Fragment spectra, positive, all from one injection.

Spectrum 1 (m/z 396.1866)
79.055 82 C6H7+
81.071 98 C6H9+
85.029 77
91.055 87 C7H7+
93.070 150 C7H9+
107.086 230 C8H11+
109.065 216 C7H9O+
111.081 118 C7H11O+
117.070 292 C9H9+
121.065 125
135.081 419 C9H11O+
145.065 138
151.075 182 C9H11O2+
155.071 88
163.075 366 C10H11O2+
181.086 272 C10H13O3+
199.097 854 C10H15O4+
217.107 999 C10H17O5+
Best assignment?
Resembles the [M+NH4]+ spectrum of Deoxyloganic acid (Not validated) (CC1CCC2C(C(=O)O)=COC(OC3OC(CO)C(O)C(O)C3O)C12, m/z 378.1759); the precursor differs by +H2O. Ion formula C16H30NO10+. The link is tentative. CE 27.5.

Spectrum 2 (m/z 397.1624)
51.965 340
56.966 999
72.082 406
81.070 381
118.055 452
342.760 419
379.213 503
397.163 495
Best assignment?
No annotation. CE 27.5.

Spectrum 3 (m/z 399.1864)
55.055 43 C4H7+
57.034 105 C3H5O+
69.034 53 C4H5O+
71.050 441 C4H7O+
73.029 44 C3H5O2+
73.066 155 C4H9O+
75.045 40 C3H7O2+
83.050 82 C5H7O+
85.029 999 C4H5O2+
87.045 28
97.029 75 C5H5O2+
101.060 29
111.045 33
127.039 66 C6H7O3+
129.055 245 C6H9O3+
145.050 99 C6H9O4+
147.065 196 C6H11O4+
163.060 70 C6H11O5+
Which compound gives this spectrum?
C16H31O11+; most likely C16H30O11 as [M+H]+. No structure assigned. Class: Organooxygen compounds. CE 27.5.

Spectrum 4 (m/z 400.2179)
57.034 304 C3H5O+
61.029 137 C2H5O2+
69.034 374 C4H5O+
73.029 579 C3H5O2+
85.029 999 C4H5O2+
97.029 521 C5H5O2+
109.029 112 C6H5O2+
115.039 426 C5H7O3+
127.039 307 C6H7O3+
133.050 208 C5H9O4+
145.050 598 C6H9O4+
163.039 99 C9H7O3+
163.060 359 C6H11O5+
167.070 191 C9H11O3+
217.086 122 C13H13O3+
315.086 106
330.110 109
383.149 116
Best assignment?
C16H34NO10+; most likely C16H30O10 as [M+NH4]+. No structure assigned. Class: Fatty Acyls. CE 27.5.
Candidates for C16H30O10 [M+NH4]+, with the chance of each: CC(C)CCOC1OC(COC2OCC(O)C(O)C2O)C(O)C(O)C1O 0.10; CCCCCOC1OC(COC2OCC(O)C(O)C2O)C(O)C(O)C1O (in silico) 0.08; not listed 0.82

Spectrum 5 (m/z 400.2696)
55.019 133 C3H3O+
55.055 131 C4H7+
67.055 419 C5H7+
69.071 146 C5H9+
79.055 293 C6H7+
81.071 470 C6H9+
91.055 428 C7H7+
93.070 240 C7H9+
105.070 369 C8H9+
107.086 314 C8H11+
109.102 490 C8H13+
133.101 588 C10H13+
151.112 261 C10H15O+
253.144 999 C14H21O4+
271.153 185
273.186 134 C18H25O2+
291.196 157 C18H27O3+
365.232 481 C21H33O5+
What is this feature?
C21H38NO6+; most likely C21H34O6 as [M+NH4]+. No structure assigned. CE 27.5.

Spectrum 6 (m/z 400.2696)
55.055 300 C4H7+
67.055 581 C5H7+
69.071 317 C5H9+
79.055 291 C6H7+
81.071 587 C6H9+
91.055 528 C7H7+
93.070 380 C7H9+
95.086 214 C7H11+
105.070 413 C8H9+
107.086 458 C8H11+
109.101 318 C8H13+
133.101 528 C10H13+
151.112 299 C10H15O+
253.144 328 C14H21O4+
271.155 221 C14H23O5+
273.184 212
291.195 999 C18H27O3+
365.233 790 C21H33O5+
Which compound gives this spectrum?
C21H38NO6+; most likely C21H34O6 as [M+NH4]+. No structure assigned. CE 27.5.

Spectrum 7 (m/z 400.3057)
67.055 176 C5H7+
71.086 201 C5H11+
79.055 108 C6H7+
81.070 210 C6H9+
91.055 75 C7H7+
93.070 220 C7H9+
95.086 122 C7H11+
99.081 113 C6H11O+
105.070 80 C8H9+
107.086 134 C8H11+
119.086 79 C9H11+
121.101 118 C9H13+
135.117 81 C10H15+
179.143 414 C12H19O+
277.216 256
351.253 999 C21H35O4+
352.256 86
382.191 91
Best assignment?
C22H42NO5+; most likely C22H38O5 as [M+NH4]+. No structure assigned. Class: Fatty Acyls. CE 27.5.

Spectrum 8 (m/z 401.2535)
55.055 290 C4H7+
71.050 311 C4H7O+
81.071 999 C6H9+
93.070 492 C7H9+
95.086 545 C7H11+
105.070 319 C8H9+
107.086 761 C8H11+
109.101 417 C8H13+
119.086 433 C9H11+
123.117 368 C9H15+
133.101 370 C10H13+
135.117 901 C10H15+
143.107 605 C8H15O2+
167.070 621 C9H11O3+
203.179 460 C15H23+
221.190 328 C15H25O+
330.110 368
383.149 577
What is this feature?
C21H37O7+; most likely C21H36O7 as [M+H]+. No structure assigned. CE 27.5.

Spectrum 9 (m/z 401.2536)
55.055 275 C4H7+
71.050 258 C4H7O+
79.055 344 C6H7+
81.070 900 C6H9+
91.055 272 C7H7+
93.070 469 C7H9+
95.086 405 C7H11+
105.070 381 C8H9+
107.086 655 C8H11+
109.101 437 C8H13+
119.086 515 C9H11+
123.117 440 C9H15+
127.112 277 C8H15O+
133.101 428 C10H13+
135.117 999 C10H15+
143.107 261 C8H15O2+
203.179 365 C15H23+
221.190 288 C15H25O+
Annotation?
C21H37O7+; most likely C21H36O7 as [M+H]+. No structure assigned. CE 27.5.

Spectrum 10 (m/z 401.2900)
55.055 154 C4H7+
57.071 999 C4H9+
67.055 323 C5H7+
69.034 140 C4H5O+
69.071 209 C5H9+
71.086 731 C5H11+
81.071 471 C6H9+
83.086 339 C6H11+
85.029 272 C4H5O2+
85.102 423 C6H13+
88.076 154
95.086 670 C7H11+
97.029 448 C5H5O2+
97.102 147 C7H13+
109.102 330 C8H13+
123.117 155 C9H15+
127.039 219 C6H7O3+
239.237 798 C16H31O+
Best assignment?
Ion formula C22H41O6+; adduct and structure open. CE 27.5.

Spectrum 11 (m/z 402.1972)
57.034 154 C3H5O+
59.050 58 C3H7O+
69.034 602 C4H5O+
73.029 57 C3H5O2+
73.066 999 C4H9O+
85.029 445 C4H5O2+
87.045 428 C4H7O2+
91.076 197 C4H11O2+
97.029 480 C5H5O2+
115.039 821 C5H7O3+
127.039 89 C6H7O3+
133.050 735 C5H9O4+
145.049 92 C6H9O4+
150.076 65 C5H12NO4+
241.070 32
253.128 72 C10H21O7+
259.081 40
295.102 40
Identity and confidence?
C15H32NO11+; most likely C15H28O11 as [M+NH4]+. No structure assigned. CE 27.5.

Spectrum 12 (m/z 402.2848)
55.055 509 C4H7+
67.055 999 C5H7+
69.071 783 C5H9+
79.055 776 C6H7+
81.071 950 C6H9+
91.055 606 C7H7+
93.070 946 C7H9+
95.086 545 C7H11+
105.070 487 C8H9+
107.086 619 C8H11+
119.086 437 C9H11+
133.101 365 C10H13+
255.160 454 C14H23O4+
269.175 731 C15H25O4+
275.200 557 C18H27O2+
300.123 646
349.237 876 C21H33O4+
402.284 353 C21H40NO6+ (precursor)
Annotation?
Ion formula C21H40NO6+; adduct and structure open. CE 27.5.
